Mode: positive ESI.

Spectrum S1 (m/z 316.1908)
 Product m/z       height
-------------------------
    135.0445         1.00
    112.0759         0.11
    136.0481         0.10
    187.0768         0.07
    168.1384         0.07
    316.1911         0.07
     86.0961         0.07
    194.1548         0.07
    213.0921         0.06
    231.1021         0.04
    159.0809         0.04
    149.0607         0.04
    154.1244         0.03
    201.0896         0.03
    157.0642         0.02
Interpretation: [M+H]+ of C19H25NO3. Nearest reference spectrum piperettine, O=C(CCCCC=Cc1ccc2c(c1)OCO2)N1CCCCC1; the fit is partial, so an isomer is as likely. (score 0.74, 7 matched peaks). Eluted at 6.1 min.
Annotated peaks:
  316.1911 C19H26NO3+ (precursor)
  231.1021 C14H15O3+
  194.1548 C12H20NO+
  187.0768 C12H11O2+
  135.0445 C8H7O2+
  112.0759 C6H10NO+

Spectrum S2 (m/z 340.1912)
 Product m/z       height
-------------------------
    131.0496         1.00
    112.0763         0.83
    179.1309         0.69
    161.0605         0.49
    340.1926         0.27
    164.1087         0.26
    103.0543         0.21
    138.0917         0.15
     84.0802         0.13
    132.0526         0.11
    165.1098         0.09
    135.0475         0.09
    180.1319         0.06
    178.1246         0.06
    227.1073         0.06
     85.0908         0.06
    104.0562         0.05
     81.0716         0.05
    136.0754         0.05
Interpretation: The ion is C21H26NO3+. (p = 0.99). Eluted at 6.5 min.
Annotated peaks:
  340.1926 C21H26NO3+ (precursor)
  227.1073 C15H15O2+
  179.1309 C11H17NO+•
  161.0605 C10H9O2+
  138.0917 C8H12NO+
  136.0754 C8H10NO+
  131.0496 C9H7O+
  112.0763 C6H10NO+
  103.0543 C8H7+
  84.0802 C5H10N+

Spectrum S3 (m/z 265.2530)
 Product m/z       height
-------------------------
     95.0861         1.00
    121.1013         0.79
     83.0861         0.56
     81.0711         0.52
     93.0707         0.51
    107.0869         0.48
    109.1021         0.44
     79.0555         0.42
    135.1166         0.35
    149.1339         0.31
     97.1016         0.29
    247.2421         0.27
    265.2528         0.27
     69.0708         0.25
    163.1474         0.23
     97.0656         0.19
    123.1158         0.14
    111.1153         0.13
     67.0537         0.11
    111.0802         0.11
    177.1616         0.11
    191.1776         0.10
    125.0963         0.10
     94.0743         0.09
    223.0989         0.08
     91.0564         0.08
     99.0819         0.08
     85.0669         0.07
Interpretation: C18H33O+; most likely C18H34O2 as [M+H-H2O]+. No structure assigned. (p = 0.91). Eluted at 7.1 min.
Annotated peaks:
  265.2528 C18H33O+ (precursor)
  247.2421 C18H31+
  135.1166 C10H15+
  125.0963 C8H13O+
  121.1013 C9H13+
  111.0802 C7H11O+
  109.1021 C8H13+
  97.1016 C7H13+
  97.0656 C6H9O+
  95.0861 C7H11+
  93.0707 C7H9+
  83.0861 C6H11+
  81.0711 C6H9+
  79.0555 C6H7+
  69.0708 C5H9+
  67.0537 C5H7+

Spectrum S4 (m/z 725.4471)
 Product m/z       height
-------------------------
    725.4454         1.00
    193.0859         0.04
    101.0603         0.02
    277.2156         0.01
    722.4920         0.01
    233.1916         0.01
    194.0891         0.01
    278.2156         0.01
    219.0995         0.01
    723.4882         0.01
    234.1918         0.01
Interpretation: C37H66NaO12+; most likely C37H66O12 as [M+Na]+. No structure assigned. This ion alone may not settle the call. (p = 0.90). Eluted at 7.4 min.
Annotated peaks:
  725.4454 C37H66NaO12+ (precursor)
  277.2156 C16H30NaO2+
  233.1916 C16H25O+
  219.0995 C11H16NaO3+
  193.0859 C11H13O3+
  101.0603 C5H9O2+

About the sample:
Species: Homo sapiens
Instrument: maXis
Preparation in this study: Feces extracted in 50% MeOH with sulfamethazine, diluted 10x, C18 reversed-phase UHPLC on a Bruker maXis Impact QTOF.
Treatment: with buffer
Material: feces
Clinical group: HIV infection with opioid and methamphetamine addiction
Extract: 50% methanol
Method: C18 RP-UHPLC, Bruker maXis Impact
Data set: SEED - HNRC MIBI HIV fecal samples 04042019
